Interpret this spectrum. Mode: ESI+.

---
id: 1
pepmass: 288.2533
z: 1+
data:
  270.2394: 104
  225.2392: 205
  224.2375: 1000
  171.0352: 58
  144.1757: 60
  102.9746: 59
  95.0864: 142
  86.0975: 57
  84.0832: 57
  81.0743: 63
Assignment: Ion formula C16H34NO3+; adduct and structure open. Confidence 0.95. It comes off at 5.3 min.
Possible structures for C16H33NO3 [M+H]+ (probability): 2-amino-2-(1-hydroxyethyl)tetradecanoic acid, CCCCCCCCCCCCC(N)(C(=O)O)C(C)O, p=0.07; none of these, p=0.93
Assigned peaks: 86.0975 C5H12N+; 95.0864 C7H11+; 144.1757 C9H22N+; 224.2375 C15H30N+ (loss of CH2O2 + H2O)

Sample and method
Source given for the study: environmental samples
Acquired on: maXis
Preparation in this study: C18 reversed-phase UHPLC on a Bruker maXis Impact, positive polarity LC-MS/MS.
Material: bacterial isolate
Setting: cave
Project: Cave Bacteria Metabolic Profiling
Tags: Cave Bacteria
MassIVE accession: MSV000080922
